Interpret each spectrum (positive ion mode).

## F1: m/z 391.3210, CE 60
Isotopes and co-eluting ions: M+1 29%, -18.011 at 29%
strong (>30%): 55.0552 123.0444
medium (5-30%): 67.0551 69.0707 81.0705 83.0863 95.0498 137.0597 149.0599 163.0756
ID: Composition C25H43O3+; not identified further. (p = 1.00). Elutes at 9.6 min.
Chance of each structure for C25H42O3 [M+H]+: 1-(3,5-dihydroxyphenyl)nonadecan-2-one, CCCCCCCCCCCCCCCCCC(=O)Cc1cc(O)cc(O)c1: 10%; OCCCCCCCCCCC=CCCCCCCCc1cc(O)cc(O)c1 (in silico): 3%; something else: 87%
Peaks: 55.0552 C4H7+; 67.0551 C5H7+; 69.0707 C5H9+; 81.0705 C6H9+; 83.0863 C6H11+; 95.0498 C6H7O+; 123.0444 C7H7O2+; 137.0597 C8H9O2+; 149.0599 C9H9O2+; 163.0756 C10H11O2+

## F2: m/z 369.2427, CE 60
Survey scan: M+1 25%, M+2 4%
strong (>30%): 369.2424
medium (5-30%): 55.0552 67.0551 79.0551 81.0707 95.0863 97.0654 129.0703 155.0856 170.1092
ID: Composition C24H33O3+; not identified further. (p = 0.96). Elutes at 7.1 min.
Peaks: 55.0552 C4H7+; 67.0551 C5H7+; 79.0551 C6H7+; 81.0707 C6H9+; 95.0863 C7H11+; 97.0654 C6H9O+; 129.0703 C10H9+; 155.0856 C12H11+; 170.1092 C13H14+•; 369.2424 C24H33O3+ (precursor)

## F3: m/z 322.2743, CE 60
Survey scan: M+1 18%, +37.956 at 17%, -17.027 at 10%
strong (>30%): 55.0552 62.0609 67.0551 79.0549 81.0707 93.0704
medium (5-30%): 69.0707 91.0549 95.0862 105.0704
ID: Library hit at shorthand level: NAE 18:3 | C20H35NO2 | [M+H]+. (N-acylethanolamine). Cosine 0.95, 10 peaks. Elutes at 8.2 min.
Peaks: 55.0552 C4H7+; 62.0609 C2H8NO+; 67.0551 C5H7+; 69.0707 C5H9+; 79.0549 C6H7+; 81.0707 C6H9+; 91.0549 C7H7+; 93.0704 C7H9+; 95.0862 C7H11+

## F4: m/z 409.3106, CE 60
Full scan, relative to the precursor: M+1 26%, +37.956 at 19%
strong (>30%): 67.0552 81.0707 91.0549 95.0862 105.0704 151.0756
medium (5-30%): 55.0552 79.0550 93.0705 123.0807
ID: Composition C28H41O2+; not identified further. Class: Prenol lipids. (p = 0.99). Elutes at 10.3 min.
Peaks: 55.0552 C4H7+; 67.0552 C5H7+; 79.0550 C6H7+; 81.0707 C6H9+; 91.0549 C7H7+; 93.0705 C7H9+; 95.0862 C7H11+; 105.0704 C8H9+; 123.0807 C8H11O+; 151.0756 C9H11O2+

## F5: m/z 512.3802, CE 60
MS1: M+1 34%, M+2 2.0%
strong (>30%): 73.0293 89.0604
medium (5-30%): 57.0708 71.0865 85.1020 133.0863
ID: Likely formula C25H50O9 ([M+NH4]+, ion C25H54NO9+). Class: Carboxylic acids and derivatives. (p = 0.91). Elutes at 9.0 min.
Chance of each structure for C25H50O9 [M+NH4]+: CCCCCCCCCCOCCOCCOCCOCCOCCOCCOCCOC=O (in silico): 16%; something else: 84%
Peaks: 57.0708 C4H9+; 71.0865 C5H11+; 73.0293 C3H5O2+; 85.1020 C6H13+; 89.0604 C4H9O2+; 133.0863 C6H13O3+

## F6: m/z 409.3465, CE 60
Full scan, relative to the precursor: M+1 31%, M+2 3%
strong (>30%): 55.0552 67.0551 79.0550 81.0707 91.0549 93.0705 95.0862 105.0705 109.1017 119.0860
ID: Level 3: related to the [M+H-2H2O]+ ion of Protopanaxadiol, CC(C)=CCCC(C)(O)C1CCC2(C)C1C(O)CC1C3(C)CCC(O)C(C)(C)C3CCC12C, with -CH4 (-16.0313 Da). That gives C29H45O+. The link is tentative. Elutes at 8.2 min.
Peaks: 55.0552 C4H7+; 67.0551 C5H7+; 79.0550 C6H7+; 81.0707 C6H9+; 91.0549 C7H7+; 93.0705 C7H9+; 95.0862 C7H11+; 105.0705 C8H9+; 109.1017 C8H13+; 119.0860 C9H11+

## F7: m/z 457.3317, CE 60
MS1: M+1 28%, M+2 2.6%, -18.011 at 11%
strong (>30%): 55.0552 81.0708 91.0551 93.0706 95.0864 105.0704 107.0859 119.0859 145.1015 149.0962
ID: Level 3: related to the [M+H]+ ion of Zizyberanalic acid, C=C(C)C1CCC2(C(=O)O)CCC3(C)C(CCC4C5(C)C(C=O)C(O)C(C)(C)C5CCC43C)C12, with -CH2 (-14.0157 Da). Formula C29H44O4, [M+H]+. Most simply one CH2 fewer (demethylated form or lower homolog), position undetermined. The formula is firmer than the structure. Elutes at 7.9 min.
Peaks: 55.0552 C4H7+; 81.0708 C6H9+; 91.0551 C7H7+; 93.0706 C7H9+; 95.0864 C7H11+; 105.0704 C8H9+; 107.0859 C8H11+; 119.0859 C9H11+; 145.1015 C11H13+; 149.0962 C10H13O+

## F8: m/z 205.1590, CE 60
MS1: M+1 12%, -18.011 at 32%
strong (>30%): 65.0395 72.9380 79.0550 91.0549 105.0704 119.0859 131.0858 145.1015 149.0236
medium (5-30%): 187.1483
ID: Composition C14H21O+; not identified further. (p = 1.00). Elutes at 7.8 min.
Peaks: 65.0395 C5H5+; 79.0550 C6H7+; 91.0549 C7H7+; 105.0704 C8H9+; 119.0859 C9H11+; 131.0858 C10H11+; 145.1015 C11H13+; 187.1483 C14H19+

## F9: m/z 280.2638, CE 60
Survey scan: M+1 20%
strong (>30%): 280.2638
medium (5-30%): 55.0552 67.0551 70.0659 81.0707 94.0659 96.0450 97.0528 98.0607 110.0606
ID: Composition C18H34NO+; not identified further. (p = 1.00). Elutes at 9.4 min.
Peaks: 55.0552 C4H7+; 67.0551 C5H7+; 70.0659 C4H8N+; 81.0707 C6H9+; 94.0659 C6H8N+; 96.0450 C5H6NO+; 98.0607 C5H8NO+; 110.0606 C6H8NO+; 280.2638 C18H34NO+ (precursor)

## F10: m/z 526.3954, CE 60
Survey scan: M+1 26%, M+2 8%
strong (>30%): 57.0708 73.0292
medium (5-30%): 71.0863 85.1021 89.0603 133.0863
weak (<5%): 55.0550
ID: Likely formula C26H52O9 ([M+NH4]+, ion C26H56NO9+). Class: Carboxylic acids and derivatives. (p = 0.93). Elutes at 9.7 min.
Chance of each structure for C26H52O9 [M+NH4]+: CCCCCCCCCCCOCCOCCOCCOCCOCCOCCOCCOC=O (in silico): 9%; CCCCCCCCCCCC(=O)OCCOCCOCCOCCOCCOCCOCCO: 6%; something else: 85%
Peaks: 55.0550 C4H7+; 57.0708 C4H9+; 71.0863 C5H11+; 73.0292 C3H5O2+; 85.1021 C6H13+; 89.0603 C4H9O2+; 133.0863 C6H13O3+

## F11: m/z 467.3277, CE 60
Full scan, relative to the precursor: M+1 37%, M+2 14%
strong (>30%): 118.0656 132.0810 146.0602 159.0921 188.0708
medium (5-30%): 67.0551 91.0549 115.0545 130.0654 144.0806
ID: Likely formula C29H42N2O3 ([M+H]+, ion C29H43N2O3+). (p = 0.94). Elutes at 9.9 min.
Peaks: 67.0551 C5H7+; 91.0549 C7H7+; 115.0545 C9H7+; 118.0656 C8H8N+; 130.0654 C9H8N+; 132.0810 C9H10N+; 144.0806 C10H10N+; 146.0602 C9H8NO+; 159.0921 C10H11N2+; 188.0708 C11H10NO2+

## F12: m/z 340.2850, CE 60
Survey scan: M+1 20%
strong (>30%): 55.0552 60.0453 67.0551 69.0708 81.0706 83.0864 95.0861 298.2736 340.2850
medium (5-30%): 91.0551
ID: Composition C20H38NO3+; not identified further. (p = 1.00). Elutes at 9.4 min.
Peaks: 55.0552 C4H7+; 60.0453 C2H6NO+; 67.0551 C5H7+; 69.0708 C5H9+; 81.0706 C6H9+; 83.0864 C6H11+; 91.0551 C7H7+; 95.0861 C7H11+; 340.2850 C20H38NO3+ (precursor)

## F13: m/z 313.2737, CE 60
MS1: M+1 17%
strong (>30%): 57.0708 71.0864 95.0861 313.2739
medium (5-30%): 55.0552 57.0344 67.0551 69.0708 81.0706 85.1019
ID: Composition C19H37O3+; not identified further. Class: Glycerolipids. Possibly formed in the source. (p = 1.00). Elutes at 7.3 min.
Peaks: 55.0552 C4H7+; 57.0344 C3H5O+; 57.0708 C4H9+; 67.0551 C5H7+; 69.0708 C5H9+; 71.0864 C5H11+; 81.0706 C6H9+; 85.1019 C6H13+; 95.0861 C7H11+; 313.2739 C19H37O3+ (precursor)

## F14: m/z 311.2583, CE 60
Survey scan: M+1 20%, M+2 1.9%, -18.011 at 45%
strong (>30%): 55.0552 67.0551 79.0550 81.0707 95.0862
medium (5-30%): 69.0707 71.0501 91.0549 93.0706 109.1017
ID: Composition C19H35O3+; not identified further. (p = 1.00). Elutes at 7.5 min.
Peaks: 55.0552 C4H7+; 67.0551 C5H7+; 69.0707 C5H9+; 71.0501 C4H7O+; 79.0550 C6H7+; 81.0707 C6H9+; 91.0549 C7H7+; 93.0706 C7H9+; 95.0862 C7H11+; 109.1017 C8H13+

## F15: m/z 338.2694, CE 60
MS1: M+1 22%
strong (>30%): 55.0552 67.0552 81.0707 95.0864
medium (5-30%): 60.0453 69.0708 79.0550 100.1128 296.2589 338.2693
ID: Composition C20H36NO3+; not identified further. (p = 1.00). Elutes at 8.6 min.
Chance of each structure for C20H35NO3 [M+H]+: 2-acetamidooctadeca-9,12-dienoic acid, CCCCCC=CCC=CCCCCCCC(NC(C)=O)C(=O)O: 33%; [(2S,3R,11E)-2-acetamidohexadeca-11,15-dien-3-yl] acetate, C=CCCC=CCCCCCCCC(OC(C)=O)C(C)NC(C)=O: 10%; something else: 57%
Peaks: 55.0552 C4H7+; 60.0453 C2H6NO+; 67.0552 C5H7+; 69.0708 C5H9+; 79.0550 C6H7+; 81.0707 C6H9+; 95.0864 C7H11+; 100.1128 C6H14N+; 338.2693 C20H36NO3+ (precursor)

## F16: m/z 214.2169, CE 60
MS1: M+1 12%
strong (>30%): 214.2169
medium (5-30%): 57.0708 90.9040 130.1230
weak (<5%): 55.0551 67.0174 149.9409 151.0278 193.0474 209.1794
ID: Likely formula C13H27NO ([M+H]+, ion C13H28NO+). (p = 0.97). Elutes at 8.4 min.
Chance of each structure for C13H27NO [M+H]+: N-hexylheptanamide, CCCCCCNC(=O)CCCCCC: 14%; something else: 86%
Peaks: 55.0551 C4H7+; 57.0708 C4H9+; 130.1230 C7H16NO+; 214.2169 C13H28NO+ (precursor)

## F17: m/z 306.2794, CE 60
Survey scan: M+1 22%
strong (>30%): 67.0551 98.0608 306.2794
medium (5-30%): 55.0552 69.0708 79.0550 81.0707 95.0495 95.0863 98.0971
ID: Composition C20H36NO+; not identified further. (p = 1.00). Elutes at 8.3 min.
Chance of each structure for C20H35NO [M+H]+: 2-[(8Z,11Z)-heptadeca-8,11-dienyl]-4,5-dihydro-1,3-oxazole, CCCCCC=CCC=CCCCCCCCC1=NCCO1: 29%; something else: 71%
Peaks: 55.0552 C4H7+; 67.0551 C5H7+; 69.0708 C5H9+; 79.0550 C6H7+; 81.0707 C6H9+; 95.0495 C6H7O+; 95.0863 C7H11+; 98.0608 C5H8NO+; 98.0971 C6H12N+; 306.2794 C20H36NO+ (precursor)

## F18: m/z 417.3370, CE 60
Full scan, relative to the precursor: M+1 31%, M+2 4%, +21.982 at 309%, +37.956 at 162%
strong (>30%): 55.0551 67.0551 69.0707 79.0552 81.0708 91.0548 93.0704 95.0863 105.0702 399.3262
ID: Likely formula C27H44O3 ([M+H]+, ion C27H45O3+). Class: Steroids and steroid derivatives. (p = 0.73). Elutes at 7.1 min.
Chance of each structure for C27H44O3 [M+H]+: Calcitriol, C=C1C(=CC=C2CCCC3(C)C2CCC3C(C)CCCC(C)(C)O)CC(O)CC1O: 18%; Secalciferol, C=C1CCC(O)CC1=CC=C1CCCC2(C)C1CCC2C(C)CCC(O)C(C)(C)O: 9%; 3beta,26-dihydroxycholest-5-en-7-one, CC(CO)CCCC(C)C1CCC2C3C(=O)C=C4CC(O)CCC4(C)C3CCC12C: 7%; CCC1(O)CCC2(C)C(=CC(=O)C3C2CCC2(C)C(CCCC(C)(C)O)CCC32)C1: 6%; 7-keto-25-hydroxycholesterol, CC(CCCC(C)(C)O)C1CCC2C3C(=O)C=C4CC(O)CCC4(C)C3CCC12C: 5%; something else: 55%
Peaks: 55.0551 C4H7+; 67.0551 C5H7+; 69.0707 C5H9+; 79.0552 C6H7+; 81.0708 C6H9+; 91.0548 C7H7+; 93.0704 C7H9+; 95.0863 C7H11+; 105.0702 C8H9+

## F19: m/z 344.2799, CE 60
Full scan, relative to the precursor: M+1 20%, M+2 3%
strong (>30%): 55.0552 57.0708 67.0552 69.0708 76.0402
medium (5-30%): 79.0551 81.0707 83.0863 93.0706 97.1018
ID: Composition C19H38NO4+; not identified further. Class: Carboxylic acids and derivatives. (p = 1.00). Elutes at 8.6 min.
Peaks: 55.0552 C4H7+; 57.0708 C4H9+; 67.0552 C5H7+; 69.0708 C5H9+; 76.0402 C2H6NO2+; 79.0551 C6H7+; 81.0707 C6H9+; 83.0863 C6H11+; 93.0706 C7H9+; 97.1018 C7H13+

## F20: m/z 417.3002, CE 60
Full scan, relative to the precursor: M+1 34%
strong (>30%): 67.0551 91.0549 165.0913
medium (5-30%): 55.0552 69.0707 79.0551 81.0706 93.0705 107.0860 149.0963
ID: Composition C26H41O4+; not identified further. (p = 0.92). Elutes at 10.2 min.
Chance of each structure for C26H40O4 [M+H]+: CC(C)=CCCC(C)=CCOCCOCC1(C)CCc2c(C)c(O)c(C)c(C)c2O1: 8%; CC(=CCCCCC(C)C(=O)O)CCCC1(C)CCc2c(C)c(O)c(C)c(C)c2O1: 6%; something else: 86%
Peaks: 55.0552 C4H7+; 67.0551 C5H7+; 69.0707 C5H9+; 79.0551 C6H7+; 81.0706 C6H9+; 91.0549 C7H7+; 93.0705 C7H9+; 107.0860 C8H11+; 149.0963 C10H13O+; 165.0913 C10H13O2+

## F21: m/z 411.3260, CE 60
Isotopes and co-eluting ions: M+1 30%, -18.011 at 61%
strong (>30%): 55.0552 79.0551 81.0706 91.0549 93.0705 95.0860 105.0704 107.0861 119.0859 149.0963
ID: Composition C28H43O2+; not identified further. (p = 0.99). Elutes at 7.1 min.
Peaks: 55.0552 C4H7+; 79.0551 C6H7+; 81.0706 C6H9+; 91.0549 C7H7+; 93.0705 C7H9+; 95.0860 C7H11+; 105.0704 C8H9+; 107.0861 C8H11+; 119.0859 C9H11+; 149.0963 C10H13O+

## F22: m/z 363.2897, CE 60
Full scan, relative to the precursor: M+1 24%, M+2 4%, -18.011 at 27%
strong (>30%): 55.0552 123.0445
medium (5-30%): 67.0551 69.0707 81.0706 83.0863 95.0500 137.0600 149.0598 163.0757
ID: Composition C23H39O3+; not identified further. (p = 0.99). Elutes at 8.6 min.
Peaks: 55.0552 C4H7+; 67.0551 C5H7+; 69.0707 C5H9+; 81.0706 C6H9+; 83.0863 C6H11+; 95.0500 C6H7O+; 123.0445 C7H7O2+; 137.0600 C8H9O2+; 149.0598 C9H9O2+; 163.0757 C10H11O2+

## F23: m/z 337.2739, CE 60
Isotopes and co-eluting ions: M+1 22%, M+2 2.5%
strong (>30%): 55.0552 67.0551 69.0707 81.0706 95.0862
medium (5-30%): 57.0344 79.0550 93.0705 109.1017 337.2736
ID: Composition C21H37O3+; not identified further. Possibly formed in the source. (p = 1.00). Elutes at 9.6 min.
Peaks: 55.0552 C4H7+; 57.0344 C3H5O+; 67.0551 C5H7+; 69.0707 C5H9+; 79.0550 C6H7+; 81.0706 C6H9+; 93.0705 C7H9+; 95.0862 C7H11+; 109.1017 C8H13+; 337.2736 C21H37O3+ (precursor)

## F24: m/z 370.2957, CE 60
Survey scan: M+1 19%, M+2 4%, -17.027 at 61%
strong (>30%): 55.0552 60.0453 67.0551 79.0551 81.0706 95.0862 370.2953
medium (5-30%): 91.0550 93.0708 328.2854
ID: Best ion formula, uncertain: C21H40NO4+. (p = 0.57). Elutes at 7.6 min.
Peaks: 55.0552 C4H7+; 60.0453 C2H6NO+; 67.0551 C5H7+; 79.0551 C6H7+; 81.0706 C6H9+; 91.0550 C7H7+; 93.0708 C7H9+; 95.0862 C7H11+; 328.2854 C19H38NO3+; 370.2953 C21H40NO4+ (precursor)

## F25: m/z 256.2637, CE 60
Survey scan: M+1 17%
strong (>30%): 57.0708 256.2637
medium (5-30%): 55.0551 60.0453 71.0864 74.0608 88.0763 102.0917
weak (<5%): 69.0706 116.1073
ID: Level 2: Palmitamide | C16H33NO | [M+H]+ | O=C(N)CCCCCCCCCCCCCCC The spectrum does not place double bonds or branches. Elutes at 10.2 min.
Peaks: 55.0551 C4H7+; 57.0708 C4H9+; 69.0706 C5H9+; 71.0864 C5H11+; 74.0608 C3H8NO+; 88.0763 C4H10NO+; 102.0917 C5H12NO+; 116.1073 C6H14NO+; 256.2637 C16H34NO+ (precursor)

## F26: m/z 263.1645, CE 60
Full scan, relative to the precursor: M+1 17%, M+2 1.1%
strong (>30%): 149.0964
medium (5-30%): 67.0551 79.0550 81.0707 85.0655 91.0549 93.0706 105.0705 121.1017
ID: Composition C16H23O3+; not identified further. (p = 1.00). Elutes at 6.9 min.
Peaks: 67.0551 C5H7+; 79.0550 C6H7+; 81.0707 C6H9+; 85.0655 C5H9O+; 91.0549 C7H7+; 93.0706 C7H9+; 105.0705 C8H9+; 121.1017 C9H13+; 149.0964 C10H13O+

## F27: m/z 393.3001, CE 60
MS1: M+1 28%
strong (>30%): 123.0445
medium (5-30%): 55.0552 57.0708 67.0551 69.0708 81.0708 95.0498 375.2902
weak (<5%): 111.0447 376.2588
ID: Likely formula C24H40O4 ([M+H]+, ion C24H41O4+). (p = 0.94). Elutes at 9.1 min.
Peaks: 55.0552 C4H7+; 57.0708 C4H9+; 67.0551 C5H7+; 69.0708 C5H9+; 81.0708 C6H9+; 95.0498 C6H7O+; 111.0447 C6H7O2+; 123.0445 C7H7O2+; 375.2902 C24H39O3+

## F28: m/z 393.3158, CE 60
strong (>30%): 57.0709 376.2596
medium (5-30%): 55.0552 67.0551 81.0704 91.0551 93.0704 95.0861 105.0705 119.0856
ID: Composition C28H41O+; not identified further. Another ion of the same compound would help confirm this. (p = 0.95). Elutes at 7.1 min.
Peaks: 55.0552 C4H7+; 57.0709 C4H9+; 67.0551 C5H7+; 81.0704 C6H9+; 91.0551 C7H7+; 93.0704 C7H9+; 95.0861 C7H11+; 105.0705 C8H9+; 119.0856 C9H11+

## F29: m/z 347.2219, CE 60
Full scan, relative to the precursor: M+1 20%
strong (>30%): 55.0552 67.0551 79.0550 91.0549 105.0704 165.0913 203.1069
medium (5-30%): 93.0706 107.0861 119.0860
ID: Composition C21H31O4+; not identified further. (p = 1.00). Elutes at 7.2 min.
Chance of each structure for C21H30O4 [M+H]+: CC(=O)Oc1c(C)c(C)c2c(c1C)CCC(C)(CCCC1(C)CO1)O2: 9%; Cc1c(C)c2c(c(C)c1O)C=CC(C)(CCCC(C)CCC(=O)O)O2 (in silico): 7%; something else: 84%
Peaks: 55.0552 C4H7+; 67.0551 C5H7+; 79.0550 C6H7+; 91.0549 C7H7+; 93.0706 C7H9+; 105.0704 C8H9+; 107.0861 C8H11+; 119.0860 C9H11+; 165.0913 C10H13O2+; 203.1069 C13H15O2+

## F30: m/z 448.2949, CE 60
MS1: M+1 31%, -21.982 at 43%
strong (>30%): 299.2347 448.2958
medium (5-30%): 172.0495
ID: No annotation. Elutes at 10.3 min.

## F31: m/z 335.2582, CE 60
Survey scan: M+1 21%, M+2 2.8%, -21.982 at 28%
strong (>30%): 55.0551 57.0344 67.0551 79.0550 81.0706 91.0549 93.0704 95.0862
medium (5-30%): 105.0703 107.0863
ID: Composition C21H35O3+; not identified further. (p = 1.00). Elutes at 8.8 min.
Peaks: 55.0551 C4H7+; 57.0344 C3H5O+; 67.0551 C5H7+; 79.0550 C6H7+; 81.0706 C6H9+; 91.0549 C7H7+; 93.0704 C7H9+; 95.0862 C7H11+; 105.0703 C8H9+; 107.0863 C8H11+

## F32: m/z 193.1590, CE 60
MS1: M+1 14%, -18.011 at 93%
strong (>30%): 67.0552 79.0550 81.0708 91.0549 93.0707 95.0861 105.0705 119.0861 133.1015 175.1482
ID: Composition C13H21O+; not identified further. (p = 1.00). Elutes at 7.9 min.
Peaks: 67.0552 C5H7+; 79.0550 C6H7+; 81.0708 C6H9+; 91.0549 C7H7+; 93.0707 C7H9+; 95.0861 C7H11+; 105.0705 C8H9+; 119.0861 C9H11+; 133.1015 C10H13+; 175.1482 C13H19+

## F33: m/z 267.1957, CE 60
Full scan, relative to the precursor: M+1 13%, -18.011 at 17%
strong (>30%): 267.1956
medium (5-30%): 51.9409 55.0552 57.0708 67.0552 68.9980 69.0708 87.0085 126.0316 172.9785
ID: Likely formula C16H26O3 ([M+H]+, ion C16H27O3+). Class: Pyrans. (p = 0.96). Elutes at 8.6 min.
Chance of each structure for C16H26O3 [M+H]+: 4-hydroxy-6-undecylpyran-2-one, CCCCCCCCCCCc1cc(O)cc(=O)o1: 48%; 4-hydroxy-6-(2-methyldecyl)-pyran-2-one, CCCCCCCCC(C)Cc1cc(O)cc(=O)o1: 24%; 5-hydroxy-6-undecylpyran-2-one, CCCCCCCCCCCc1oc(=O)ccc1O: 3%; something else: 25%
Peaks: 55.0552 C4H7+; 57.0708 C4H9+; 67.0552 C5H7+; 68.9980 C3HO2+; 69.0708 C5H9+; 87.0085 C3H3O3+; 126.0316 C6H6O3+•; 267.1956 C16H27O3+ (precursor)

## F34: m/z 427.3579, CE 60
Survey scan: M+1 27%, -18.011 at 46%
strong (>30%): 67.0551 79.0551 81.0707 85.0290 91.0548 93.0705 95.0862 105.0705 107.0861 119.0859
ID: Level 3: related to the [M+H-2H2O]+ ion of Protopanaxadiol, CC(C)=CCCC(C)(O)C1CCC2(C)C1C(O)CC1C3(C)CCC(O)C(C)(C)C3CCC12C, with +O -CH2 (+1.9793 Da). That gives C29H47O2+. The formula is firmer than the structure. Elutes at 6.9 min.
Peaks: 67.0551 C5H7+; 79.0551 C6H7+; 81.0707 C6H9+; 91.0548 C7H7+; 93.0705 C7H9+; 95.0862 C7H11+; 105.0705 C8H9+; 107.0861 C8H11+; 119.0859 C9H11+

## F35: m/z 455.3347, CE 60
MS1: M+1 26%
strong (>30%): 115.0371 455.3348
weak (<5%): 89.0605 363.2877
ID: Likely formula C24H48O6 ([M+Na]+, ion C24H48NaO6+). (p = 0.99). Elutes at 9.2 min.
Peaks: 115.0371 C3H8NaO3+; 455.3348 C24H48NaO6+ (precursor)

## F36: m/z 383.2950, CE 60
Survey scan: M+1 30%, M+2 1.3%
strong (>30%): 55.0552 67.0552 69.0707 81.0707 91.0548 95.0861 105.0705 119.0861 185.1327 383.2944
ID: Composition C26H39O2+; not identified further. Class: Steroids and steroid derivatives. (p = 0.99). Elutes at 8.4 min.
Chance of each structure: CC(CCC(=O)O)C1CC=C2C3=C(CCC21C)C1(C)CCC(O)C(C)(C)C1CC3 as [M+H-H2O]+: 26%; CC=C1C(O)C2C(CCC3(C)C(C(C)CCC(=O)O)CCC23)C2(C)CCC(O)CC12 as [M+H-2H2O]+: 4%; something else: 70%
Peaks: 55.0552 C4H7+; 67.0552 C5H7+; 69.0707 C5H9+; 81.0707 C6H9+; 91.0548 C7H7+; 95.0861 C7H11+; 105.0705 C8H9+; 119.0861 C9H11+; 185.1327 C14H17+; 383.2944 C26H39O2+ (precursor)

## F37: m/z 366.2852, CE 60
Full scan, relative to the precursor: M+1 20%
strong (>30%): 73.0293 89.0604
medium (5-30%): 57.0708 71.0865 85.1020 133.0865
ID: Likely formula C18H36O6 ([M+NH4]+, ion C18H40NO6+). (p = 0.95). Elutes at 8.5 min.
Peaks: 57.0708 C4H9+; 71.0865 C5H11+; 73.0293 C3H5O2+; 85.1020 C6H13+; 89.0604 C4H9O2+; 133.0865 C6H13O3+

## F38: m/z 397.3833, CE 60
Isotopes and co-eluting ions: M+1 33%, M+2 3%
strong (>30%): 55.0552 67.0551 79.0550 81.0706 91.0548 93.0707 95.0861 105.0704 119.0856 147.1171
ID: Composition C29H49+; not identified further. Class: Steroids and steroid derivatives. (p = 0.92). Elutes at 8.3 min.
Peaks: 55.0552 C4H7+; 67.0551 C5H7+; 79.0550 C6H7+; 81.0706 C6H9+; 91.0548 C7H7+; 93.0707 C7H9+; 95.0861 C7H11+; 105.0704 C8H9+; 119.0856 C9H11+; 147.1171 C11H15+

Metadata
Organism: Rattus norvegicus
Mass spectrometer: Thermo Q Exactive Orbitrap
Health: healthy control
Treatment: normal saline (control)
Material: feces
Sample: chromatography: Reversed phase; ACQUITY UPLC HSS T3 (100 x 2.1mm, 1.8um); duration: 2 weeks; concentration: 0.90%
Dataset: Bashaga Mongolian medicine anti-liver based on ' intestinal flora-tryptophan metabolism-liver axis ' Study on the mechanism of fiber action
